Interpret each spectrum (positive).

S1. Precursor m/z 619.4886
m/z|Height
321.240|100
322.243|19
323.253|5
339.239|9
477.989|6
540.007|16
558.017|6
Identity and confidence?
Ion formula C36H68NaO6+; adduct and structure open. Eluted at 2.8 min.
Peak formulas, by exact mass: 321.240 C18H34NaO3+

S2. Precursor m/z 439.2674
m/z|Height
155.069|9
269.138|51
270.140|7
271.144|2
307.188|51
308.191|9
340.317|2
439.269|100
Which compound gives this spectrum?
Likely formula C22H40O7 ([M+Na]+, ion C22H40NaO7+). Eluted at 3.5 min.
Peak formulas, by exact mass: 439.269 precursor; 307.188 C16H28NaO4+; 269.138 C14H21O5+; 155.069 C6H12NaO3+

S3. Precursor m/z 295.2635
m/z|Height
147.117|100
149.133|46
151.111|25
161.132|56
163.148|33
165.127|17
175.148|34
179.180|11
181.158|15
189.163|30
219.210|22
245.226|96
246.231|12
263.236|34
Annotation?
Likely formula C19H34O2 ([M+H]+, ion C19H35O2+). Class: Fatty Acyls. Eluted at 3.9 min.
Peak formulas, by exact mass: 263.236 C18H31O+; 245.226 C18H29+; 219.210 C16H27+; 181.158 C12H21O+; 179.180 C13H23+; 165.127 C11H17O+; 163.148 C12H19+; 161.132 C12H17+; 151.111 C10H15O+; 149.133 C11H17+; 147.117 C11H15+

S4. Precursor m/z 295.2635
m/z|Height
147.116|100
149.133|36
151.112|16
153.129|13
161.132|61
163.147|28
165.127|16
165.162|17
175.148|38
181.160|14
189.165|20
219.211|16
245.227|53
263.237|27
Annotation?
Likely formula C19H34O2 ([M+H]+, ion C19H35O2+). Class: Fatty Acyls. Eluted at 3.9 min.
Peak formulas, by exact mass: 263.237 C18H31O+; 245.227 C18H29+; 219.211 C16H27+; 165.127 C11H17O+; 163.147 C12H19+; 161.132 C12H17+; 151.112 C10H15O+; 149.133 C11H17+; 147.116 C11H15+

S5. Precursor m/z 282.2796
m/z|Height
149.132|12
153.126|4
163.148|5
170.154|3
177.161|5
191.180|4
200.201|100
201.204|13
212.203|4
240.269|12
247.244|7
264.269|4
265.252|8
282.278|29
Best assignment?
Ion formula C18H36NO+; adduct and structure open. Eluted at 4.1 min.
Peak formulas, by exact mass: 282.278 precursor; 265.252 C18H33O+; 264.269 C18H34N+; 240.269 C16H34N+; 200.201 C12H26NO+; 149.132 C11H17+
Candidates for C18H35NO [M+H]+, with the chance of each: 0.17 N-cyclohexyldodecanamide, CCCCCCCCCCCC(=O)NC1CCCCC1; 0.05 amylamine-C13:1, C=CCCCCCCCCCCC(=O)NCCCCC; 0.04 C=CCCCCNC(=O)CCCCCCCCCCC (in silico); 0.74 something else

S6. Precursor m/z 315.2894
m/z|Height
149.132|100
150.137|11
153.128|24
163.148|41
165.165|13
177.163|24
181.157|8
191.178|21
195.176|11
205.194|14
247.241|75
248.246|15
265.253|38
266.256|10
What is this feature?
Likely formula C19H38O3 ([M+H]+, ion C19H39O3+). Class: Fatty Acyls. Eluted at 4.4 min.
Peak formulas, by exact mass: 265.253 C18H33O+; 247.241 C18H31+; 165.165 C12H21+; 163.148 C12H19+; 153.128 C10H17O+; 149.132 C11H17+

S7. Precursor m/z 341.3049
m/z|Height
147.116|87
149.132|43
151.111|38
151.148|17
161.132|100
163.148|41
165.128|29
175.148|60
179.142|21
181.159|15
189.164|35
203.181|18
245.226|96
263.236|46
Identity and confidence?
Likely formula C21H40O3 ([M+H]+, ion C21H41O3+). Class: Fatty Acyls. Eluted at 4.4 min.
Peak formulas, by exact mass: 245.226 C18H29+; 181.159 C12H21O+; 179.142 C12H19O+; 175.148 C13H19+; 165.128 C11H17O+; 163.148 C12H19+; 161.132 C12H17+; 151.148 C11H19+; 151.111 C10H15O+; 149.132 C11H17+; 147.116 C11H15+
Candidates for C21H40O3 [M+H]+, with the chance of each: 0.10 12-propan-2-yloxyoctadec-9-enoic acid, CCCCCCC(CC=CCCCCCCCC(=O)O)OC(C)C; 0.90 something else

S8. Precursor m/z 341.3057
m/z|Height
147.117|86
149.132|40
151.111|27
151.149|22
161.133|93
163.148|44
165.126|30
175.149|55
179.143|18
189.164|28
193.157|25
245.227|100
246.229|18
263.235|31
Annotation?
Likely formula C21H40O3 ([M+H]+, ion C21H41O3+). Class: Fatty Acyls. Eluted at 4.5 min.
Peak formulas, by exact mass: 245.227 C18H29+; 179.143 C12H19O+; 175.149 C13H19+; 165.126 C11H17O+; 163.148 C12H19+; 161.133 C12H17+; 151.149 C11H19+; 151.111 C10H15O+; 149.132 C11H17+; 147.117 C11H15+
Candidates for C21H40O3 [M+H]+, with the chance of each: 0.10 12-propan-2-yloxyoctadec-9-enoic acid, CCCCCCC(CC=CCCCCCCCC(=O)O)OC(C)C; 0.90 something else

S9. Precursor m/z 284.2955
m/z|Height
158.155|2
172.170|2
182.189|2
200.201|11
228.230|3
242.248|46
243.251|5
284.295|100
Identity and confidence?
Likely formula C18H37NO ([M+H]+, ion C18H38NO+). Class: Fatty Acyls. Eluted at 4.7 min.
Peak formulas, by exact mass: 284.295 precursor; 242.248 C15H32NO+; 200.201 C12H26NO+; 182.189 C12H24N+; 172.170 C10H22NO+

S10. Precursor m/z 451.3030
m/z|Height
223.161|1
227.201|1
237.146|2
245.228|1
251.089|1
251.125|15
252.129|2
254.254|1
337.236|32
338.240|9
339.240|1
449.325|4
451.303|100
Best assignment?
Likely formula C24H44O6 ([M+Na]+, ion C24H44NaO6+). Class: Fatty Acyls. Eluted at 4.8 min.
Peak formulas, by exact mass: 451.303 precursor; 337.236 C18H34NaO4+; 251.125 C12H20NaO4+; 237.146 C12H22NaO3+; 227.201 C14H27O2+

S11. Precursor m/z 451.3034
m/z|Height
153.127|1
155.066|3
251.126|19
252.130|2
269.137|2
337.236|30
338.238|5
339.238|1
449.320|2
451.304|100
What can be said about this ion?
Likely formula C24H44O6 ([M+Na]+, ion C24H44NaO6+). Eluted at 4.8 min.
Peak formulas, by exact mass: 451.304 precursor; 337.236 C18H34NaO4+; 269.137 C12H22NaO5+; 251.126 C12H20NaO4+; 153.127 C10H17O+

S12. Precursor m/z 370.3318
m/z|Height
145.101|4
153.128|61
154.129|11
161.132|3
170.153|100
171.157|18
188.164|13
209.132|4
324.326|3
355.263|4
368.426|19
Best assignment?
Ion formula C22H44NO3+; adduct and structure open. Class: Fatty Acyls. Eluted at 4.8 min.
Peak formulas, by exact mass: 188.164 C10H22NO2+; 170.153 C10H20NO+; 153.128 C10H17O+; 145.101 C11H13+
Candidates for C22H43NO3 [M+H]+, with the chance of each: 0.30 [(3R)-1-amino-1-oxodecan-3-yl] dodecanoate, CCCCCCCCCCCC(=O)OC(CCCCCCC)CC(N)=O; 0.70 something else

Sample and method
Mass spectrometer: maXis
Run details: material: synthetic acyl ester mixture with fatty acid C12:0; method: LC-MS/MS, maXis Q-ToF, positive mode; run type: standard
Study: Synthetic mixtures of acyl esters
